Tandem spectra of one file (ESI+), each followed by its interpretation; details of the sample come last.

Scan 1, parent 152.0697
56.9643:16 71.9512:18 79.0535:26[C6H7+ (loss of C2H3NO2)] 80.0487:19[C5H6N+ (loss of C3H4O2)] 87.9550:21 87.9928:15 96.0800:19[C6H10N+ (loss of C2O2)] 101.9490:99 106.0032:25 106.0641:28[C7H8N+ (loss of CH2O2)] 107.0484:16[C7H7O+ (loss of CH3NO)] 110.0591:100[C6H8NO+ (loss of C2H2O)] 119.9594:41 120.0192:16[C7H4O2+•] 124.0748:33[C7H10NO+ (loss of CO)] 134.0590:24[C8H8NO+ (loss of H2O)] 137.9697:30 152.0696:72[C8H10NO2+ precursor]
Interpretation: Ion formula C8H10NO2+; adduct and structure open. Eluted at 10.0 min.

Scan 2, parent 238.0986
55.0540:15[C4H7+] 56.0492:5[C3H6N+] 70.0648:3[C4H8N+] 71.0726:15 72.0804:15[C4H10N+] 103.0537:9[C8H7+] 130.0646:3[C9H8N+] 131.0723:39[C9H9N+•] 132.0801:11[C9H10N+] 139.0303:65[C8H8Cl+ (loss of C5H9NO)] 166.0411:29[C9H9ClN+ (loss of C4H8O)] 167.0249:8[C9H8ClO+ (loss of C4H9N)] 167.0489:44[C9H10ClN+•] 168.0569:2 182.0359:3[C9H9ClNO+ (loss of C4H8)] 184.0516:6[C9H11ClNO+ (loss of C4H6)] 220.0878:4[C13H15ClN+ (loss of H2O)] 238.0984:100[C13H17ClNO+ precursor]
Interpretation: Ion formula C13H17ClNO+; adduct and structure open. Eluted at 10.1 min.

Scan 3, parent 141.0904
53.0382:7[C4H5+ (loss of C4H8O2)] 55.0173:8[C3H3O+ (loss of C5H10O)] 55.0540:7[C4H7+ (loss of C4H6O2)] 56.9643:19 67.0536:28[C5H7+ (loss of C3H6O2)] 71.0485:12[C4H7O+ (loss of C4H6O)] 79.0535:6[C6H7+ (loss of C2H6O2)] 81.0328:9[C5H5O+ (loss of C3H8O)] 81.0691:11[C6H9+ (loss of C2H4O2)] 95.0484:13[C6H7O+ (loss of C2H6O)] 95.0678:5 95.0847:18[C7H11+ (loss of CH2O2)] 99.0025:11 113.0180:50 113.0587:100[C6H9O2+ (loss of C2H4)] 115.0532:27 127.0336:19 141.0897:7[C8H13O2+ precursor]
Interpretation: C8H13O2+; most likely C8H12O2 as [M+H]+. No structure assigned. Eluted at 10.4 min.
Chance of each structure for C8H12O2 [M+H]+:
3-Ethoxy-2-cyclohexen-1-one, CCOC1=CC(=O)CCC1, p=10%
ethyl hex-5-ynoate, C#CCCCC(=O)OCC, p=4%
not listed, p=86%

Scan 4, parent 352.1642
120.0802:100[C8H10N+ phenylalanine immonium] 146.0594:8[C9H8NO+] 159.0911:4[C10H11N2+ tryptophan immonium] 175.0860:4[C10H11N2O+] 188.0699:58[C11H10NO2+ from *C(Cc1c[nH]c2ccccc12)C(=O)O] 205.0965:19[C11H13N2O2+ from *NC(Cc1c[nH]c2ccccc12)C(=O)O]
Interpretation: Level 2: H-phe-trp-oh | C20H21N3O3 | [M+H]+ | C(c1c[nH]c2ccccc12)C(NC(=O)C(N)Cc1ccccc1)C(=O)O A positional isomer or stereoisomer could give the same spectrum. (Organic acids and derivatives > Carboxylic acids and derivatives). Eluted at 10.3 min.

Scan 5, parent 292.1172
84.9590:8 96.0435:12[C5H6NO+] 105.0326:100[C7H5O+] 152.0697:19[C8H10NO2+] 170.0802:27[C8H12NO3+] 176.9183:4 198.0701:5 292.1187:12[C15H18NO5+ precursor]
Interpretation: Ion formula C15H18NO5+; adduct and structure open. Class: Benzene and substituted derivatives. Eluted at 11.0 min.

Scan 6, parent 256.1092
55.0540:10[C4H7+] 57.0696:5 71.0726:9 72.0804:8[C4H10N+] 73.0644:4 84.9592:3 88.0752:4 103.0538:3[C8H7+] 131.0722:35[C9H9N+•] 132.0800:4[C9H10N+] 139.0302:34[C8H8Cl+] 166.0409:37[C9H9ClN+ (loss of C4H10O2)] 167.0249:15[C9H8ClO+ (loss of C4H11NO)] 167.0488:29[C9H10ClN+•] 184.0514:22[C9H11ClNO+ (loss of C4H8O)] 220.0874:3[C13H15ClN+ (loss of 2 H2O)] 238.0980:100[C13H17ClNO+ (loss of H2O)] 256.1095:3[C13H19ClNO2+ precursor]
Interpretation: C13H18ClNO2, seen as [M+H]+. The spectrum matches Radafaxine, CC1NC(C)(C)COC1(O)c1cccc(Cl)c1 (MSI level 2). Stereochemistry is not determined. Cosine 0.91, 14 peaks. Eluted at 10.1 min.

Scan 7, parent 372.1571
148.0497:33[C7H6N3O+ from *Cn1nc2ccccn2c1=O] 148.0862:8[C8H10N3+] 176.0809:100[C9H10N3O+ from *CCCn1nc2ccccn2c1=O] 372.1566:39[C19H23ClN5O+ precursor]
Interpretation: Best structure, with high confidence: Trazodone, O=c1n(CCCN2CCN(c3cccc(Cl)c3)CC2)nc2ccccn12 (C19H22ClN5O, [M+H]+). Class: Diazinanes. Eluted at 10.9 min.
Chance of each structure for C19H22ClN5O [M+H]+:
Trazodone, O=c1n(CCCN2CCN(c3cccc(Cl)c3)CC2)nc2ccccn12, p=100%
not listed, p=0%

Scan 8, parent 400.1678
158.1166:6[C8H16NO2+] 221.1062:100[C15H13N2+] 247.1218:11 269.0731:11[C15H13N2OS+] 352.2006:28 400.1671:23[C21H26N3O3S+ precursor]
Interpretation: Quetiapine Sulfoxide, C21H25N3O3S, [M+H]+, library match (level 2). SMILES [O-][S+]1c2ccccc2N=C(N2CCN(CCOCCO)CC2)c2ccccc21 Stereochemistry is not determined. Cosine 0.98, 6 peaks. Eluted at 10.6 min.

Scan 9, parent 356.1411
72.0802:3 73.0461:21 74.0459:3 91.0565:36[C4H11S+] 92.0551:3 107.0516:3 107.9657:5 114.0904:8[C6H12NO+] 221.0814:3 221.1062:100[C15H13N2+] 247.1221:7 269.0731:7[C15H13N2OS+ (loss of C4H9NO)] 269.9786:3 285.0086:7 286.0091:19 308.1747:22 311.2961:3 356.1419:12[C19H22N3O2S+ precursor]
Interpretation: C19H22N3O2S+; most likely C19H21N3O2S as [M+H]+. No structure assigned. Eluted at 10.5 min.
Chance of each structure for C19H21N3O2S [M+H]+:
O=S1c2ccccc2N=C(N2CCN(CCO)CC2)c2ccccc21 (in silico), p=22%
not listed, p=78%

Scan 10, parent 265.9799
84.9588:2 117.0563:76[C8H7N+•] 141.0562:2 143.0719:36[C10H9N+•] 144.0434:3 145.0512:13[C9H7NO+•] 159.0668:3 169.0511:7 187.0615:4 195.9746:7[C8H7BrN+ (loss of C3H2O2)] 219.9743:2 220.9822:4 223.9693:100[C9H7BrNO+ (loss of C2H2O)] 247.9691:2 265.9797:12[C11H9BrNO2+ precursor]
Interpretation: Ion formula probably C11H9BrNO2+. Eluted at 10.3 min.

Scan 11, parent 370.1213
84.0803:10[C5H10N+] 135.1161:2 195.0907:3 221.1064:100[C15H13N2+] 228.0471:2 247.1219:9[C17H15N2+] 269.0730:6[C15H13N2OS+] 322.1537:38[C19H20N3O2+ (loss of OS)] 324.1148:4[C18H18N3OS+ (loss of CH2O2)] 370.1208:31[C19H20N3O3S+ precursor]
Interpretation: C19H20N3O3S+; most likely C19H19N3O3S as [M+H]+. No structure assigned. Eluted at 11.2 min.
Chance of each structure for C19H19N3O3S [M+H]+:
O=C(O)CN1CCN(C2=Nc3ccccc3S(=O)c3ccccc32)CC1 (in silico), p=22%
not listed, p=78%

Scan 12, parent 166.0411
56.9643:4 69.9823:4 71.9512:9 87.9928:6 101.9490:59 103.0533:3 106.0033:7 119.9595:23 120.0191:7 120.0799:13 125.0142:2 130.0642:29[C9H8N+ (loss of HCl)] 131.0720:100[C9H9N+•] 137.9700:12 149.0142:4[C9H6Cl+ (loss of NH3)] 151.0174:3 155.9806:3 166.0408:65[C9H9ClN+ precursor]
Interpretation: Ion formula C9H9ClN+; adduct and structure open. May be an in-source fragment. Eluted at 10.2 min.

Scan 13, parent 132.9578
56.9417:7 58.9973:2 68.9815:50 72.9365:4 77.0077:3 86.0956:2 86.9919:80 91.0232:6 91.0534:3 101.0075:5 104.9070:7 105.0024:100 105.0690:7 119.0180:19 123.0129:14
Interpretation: Unassigned. Eluted at 10.2 min.

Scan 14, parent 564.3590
59.9865:7 70.0137:6 77.0188:7 87.0435:13[C4H7O2+] 89.0589:100[C4H9O2+ from *CCOCCO] 97.0893:6 133.0849:50[C6H13O3+ from *CCOCCOCCO] 168.7910:7 177.1113:11[C8H17O4+ from *CCOCCOCCOCCO] 293.8235:7
Interpretation: Best structure, with high confidence: dodecaethylene glycol, OCCOCCOCCOCCOCCOCCOCCOCCOCCOCCOCCOCCO (C24H50O13, [M+NH4]+). Class: Organooxygen compounds. Eluted at 11.1 min.
Chance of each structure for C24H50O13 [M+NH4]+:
dodecaethylene glycol, OCCOCCOCCOCCOCCOCCOCCOCCOCCOCCOCCOCCO, p=94%
not listed, p=6%

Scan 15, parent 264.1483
56.9644:4 70.0646:15[C4H8N+] 84.9590:38 98.9749:3 102.9695:6 158.9265:4 176.9370:2 195.0909:15[C13H11N2+ (loss of C4H7N)] 196.0745:6 221.0816:3 221.1062:100[C15H13N2+ (loss of C2H5N)] 221.1319:3 232.9258:3 235.9712:3 247.1218:3 264.1484:60[C17H18N3+ precursor]
Interpretation: C17H18N3+; most likely C17H17N3 as [M+H]+. No structure assigned. Class: Diazinanes. Eluted at 10.3 min.
Chance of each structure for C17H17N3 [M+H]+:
6-piperazin-1-ylphenanthridine, c1ccc2c(c1)nc(N1CCNCC1)c1ccccc12, p=19%
not listed, p=81%

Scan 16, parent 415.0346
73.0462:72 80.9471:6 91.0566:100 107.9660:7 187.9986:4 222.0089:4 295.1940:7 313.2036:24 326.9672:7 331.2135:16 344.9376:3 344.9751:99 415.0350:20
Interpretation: Not annotated. Eluted at 10.8 min.

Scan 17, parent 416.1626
73.0461:15 91.0564:21[C4H11S+] 172.0958:5[C8H14NO3+] 195.0907:4 207.0906:21[C14H11N2+] 219.0907:7 221.1063:100 222.1097:24 223.1127:16 243.0577:5[C13H11N2OS+] 247.1218:16 249.1260:3 271.0692:7[C14H11N2O4+] 285.0692:7 345.9756:21 346.9731:5 366.1805:15 368.1878:15
Interpretation: C21H26N3O4S+; most likely C21H25N3O4S as [M+H]+. No structure assigned. Class: Benzothiazepines. Eluted at 10.9 min.
Chance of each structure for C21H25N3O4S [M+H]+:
O=S1(=O)c2ccccc2N=C(N2CCN(CCOCCO)CC2)c2ccccc21, p=15%
O=S1c2ccccc2N=C(N2CC[N+]([O-])(CCOCCO)CC2)c2ccccc21 (in silico), p=13%
not listed, p=72%

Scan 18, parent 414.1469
172.0959:6[C8H14NO3+] 221.1062:100[C15H13N2+] 247.1219:10 269.0732:10[C15H13N2OS+] 366.1799:20 414.1466:15[C21H24N3O4S+ precursor]
Interpretation: C21H24N3O4S+; most likely C21H23N3O4S as [M+H]+. No structure assigned. Eluted at 10.9 min.
Chance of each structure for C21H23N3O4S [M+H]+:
O=C(O)COCCN1CCN(C2=Nc3ccccc3S(=O)c3ccccc32)CC1 (in silico), p=20%
not listed, p=80%

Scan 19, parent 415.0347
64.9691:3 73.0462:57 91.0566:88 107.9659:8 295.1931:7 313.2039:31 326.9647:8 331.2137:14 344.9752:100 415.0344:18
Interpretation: No annotation. Eluted at 11.0 min.

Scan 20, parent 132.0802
55.9339:2 55.9448:4 69.0692:3 77.0378:1 79.0535:2[C6H7+ (loss of C3H3N)] 86.0052:1 86.0956:18 91.0534:2[C7H7+ (loss of C2H3N)] 93.0564:1 95.0483:2 103.0534:2[C8H7+ (loss of CH3N)] 104.0485:1 105.0690:8[C8H9+ (loss of HCN)] 115.0533:13[C9H7+ (loss of NH3)] 117.0563:41[C8H7N+•] 117.9447:1 130.0641:9 132.0798:100[C9H10N+ precursor]
Interpretation: Ion formula C9H10N+; adduct and structure open. Class: Indoles and derivatives. May be an in-source fragment. Eluted at 10.5 min.

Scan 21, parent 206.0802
115.0534:7[C9H7+ (loss of C2H5NO3)] 117.0565:6 117.0688:2 118.0642:100[C8H8N+ from *c1c[nH]c2ccccc12] 130.0641:81[C9H8N+ indolylmethyl (quinolinium)] 131.0719:10[C9H9N+•] 132.0798:28[C9H10N+ from *Cc1c[nH]c2ccccc12] 142.0641:12[C10H8N+ (loss of CH2O2 + H2O)] 143.0719:7 144.0798:15[C10H10N+ (loss of CH2O3)] 146.0590:41[C9H8NO+ (loss of C2H4O2)] 160.0747:41[C10H10NO+ (loss of CH2O2)] 170.0590:47[C11H8NO+ (loss of 2 H2O)] 188.0695:44[C11H10NO2+ (loss of H2O)] 206.0802:22[C11H12NO3+ precursor]
Interpretation: Level 2: Indolelactic acid | C11H11NO3 | [M+H]+ | O=C(O)C(O)Cc1c[nH]c2ccccc12 Regioisomers cannot be ruled out by MS2. Compound class: Organoheterocyclic compounds > Indoles and derivatives. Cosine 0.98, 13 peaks. Eluted at 10.3 min.

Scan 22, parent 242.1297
55.9339:6 57.0693:18[C4H9+ from *C(C)(C)C] 84.9588:4 115.0537:5[C9H7+] 116.0612:6 151.0300:7 168.0564:100[C9H11ClN+ (loss of C4H10O)] 169.9316:5 186.0669:12[C9H13ClNO+ from *NC(C)C(O)c1cccc(Cl)c1] 197.9277:2 242.1264:2[C13H21ClNO+ precursor]
Interpretation: Best structure, with high confidence: threo-Dihydrobupropion, CC(NC(C)(C)C)C(O)c1cccc(Cl)c1 (C13H20ClNO, [M+H]+). Class: Benzene and substituted derivatives. Eluted at 11.1 min.
Chance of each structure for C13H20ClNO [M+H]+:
threo-Dihydrobupropion, CC(NC(C)(C)C)C(O)c1cccc(Cl)c1, p=93%
not listed, p=7%

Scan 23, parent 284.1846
57.0695:4[C4H9+] 60.0801:6[C3H10N+] 71.0849:2 81.0694:3 84.9589:5 85.0276:100[C4H5O2+] 88.0750:3 95.0847:11[C7H11+] 102.0906:3 123.0796:7[C8H11O+] 144.1008:3 225.1109:6[C12H17O4+ (loss of C3H9N)] 268.9763:5 269.9781:2 271.9905:2 284.1839:10[C15H26NO4+ precursor]
Interpretation: Lipid: CAR 8:2 (C15H25NO4, [M+H]+). Eluted at 9.6 min.

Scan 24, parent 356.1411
73.0463:7 91.0568:8[C4H11S+] 114.0906:7[C6H12NO+] 221.1060:100[C15H13N2+] 247.1216:8[C17H15N2+] 269.0728:9[C15H13N2OS+ (loss of C4H9NO)] 285.0079:2 286.0077:5 308.1739:28[C19H22N3O+ (loss of OS)] 356.1405:22[C19H22N3O2S+ precursor]
Interpretation: Ion formula C19H22N3O2S+; adduct and structure open. Class: Benzothiazepines. Eluted at 10.1 min.

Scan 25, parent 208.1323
56.9644:3 79.0538:3 84.9590:5 93.0564:5 106.0643:65[C7H8N+] 107.0722:19[C7H9N+•] 120.0800:10[C8H10N+ (loss of C4H8O2)] 162.1270:100[C11H16N+ (loss of CH2O2)] 180.1374:9[C11H18NO+ (loss of CO)] 190.1220:15[C12H16NO+ (loss of H2O)] 208.1325:28[C12H18NO2+ precursor]
Interpretation: Ion formula C12H18NO2+; adduct and structure open. Eluted at 9.8 min.

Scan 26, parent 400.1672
158.1168:6[C8H16NO2+] 221.1062:100[C15H13N2+] 247.1218:11 269.0731:11[C15H13N2OS+] 352.2003:25[C21H26N3O2+ (loss of OS)] 400.1669:20[C21H26N3O3S+ precursor]
Interpretation: Level 2: Quetiapine Sulfoxide | C21H25N3O3S | [M+H]+ | OCCOCCN1CCN(C2=Nc3ccccc3[S+]([O-])c3ccccc32)CC1. Compound class: Organoheterocyclic compounds / Benzothiazepines. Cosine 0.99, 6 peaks. Eluted at 10.2 min.

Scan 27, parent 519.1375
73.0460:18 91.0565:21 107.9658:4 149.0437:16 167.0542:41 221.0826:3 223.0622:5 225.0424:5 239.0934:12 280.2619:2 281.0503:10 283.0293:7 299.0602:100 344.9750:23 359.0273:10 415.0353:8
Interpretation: No confident match or formula. Eluted at 10.1 min.

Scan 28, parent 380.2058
60.0802:18[C3H10N+] 85.0277:100[C4H5O2+] 117.0692:7[C9H9+] 145.1002:26[C11H13+] 173.0950:15[C12H13O+] 191.1047:18[C12H15O2+] 275.1266:72[C16H19O4+] 380.2055:40[C20H30NO6+ precursor]
Interpretation: C20H30NO6+; most likely C20H29NO6 as [M+H]+. No structure assigned. Class: Fatty Acyls. Eluted at 11.2 min.
Chance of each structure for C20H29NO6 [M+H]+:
CC(Cc1ccc(C(C)C(=O)O)cc1)C(=O)OC(CC(=O)[O-])C[N+](C)(C)C (in silico), p=12%
CC(Cc1ccc(C(C)C(=O)OC(CC(=O)[O-])C[N+](C)(C)C)cc1)C(=O)O (in silico), p=6%
not listed, p=82%

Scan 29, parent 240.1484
84.9589:2 91.0535:2[C7H7+ from *c1ccccc1C] 93.0564:3 106.0642:32[C7H8N+ from *Nc1ccccc1C] 107.0721:2 108.0798:57[C7H10N+ from *Nc1ccccc1C] 116.0485:10[C8H6N+] 118.0645:1[C8H8N+] 131.0717:3 133.0749:61[C8H9N2+ from *C(=N)Nc1ccccc1C] 134.0590:5 141.0267:4 168.0376:2 169.0457:3 208.0981:2 223.1218:20[C15H15N2+ (loss of NH3)] 226.0417:1 240.1482:100[C15H18N3+ precursor]
Interpretation: Level 2: Ditolylguanidine | C15H17N3 | [M+H]+ | c1cccc(NC(=N)Nc2ccccc2C)c1C No standard was run, so an isomer is possible. Belongs to Benzenoids / Benzene and substituted derivatives. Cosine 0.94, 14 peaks. Eluted at 10.1 min.

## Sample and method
Species: Homo sapiens
MS platform: Orbitrap Fusion Lumos
Study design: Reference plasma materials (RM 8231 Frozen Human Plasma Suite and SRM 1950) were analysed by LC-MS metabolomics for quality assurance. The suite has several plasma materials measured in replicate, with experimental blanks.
Material: plasma (NIST SRM 1950)
Method: C18 HSS T3, positive mode
Extract: cold ethanol protein precipitation
Study: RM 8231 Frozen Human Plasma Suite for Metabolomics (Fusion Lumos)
Keywords: metabolomics, reference material, plasma, high resolution, orbitrap, SRM
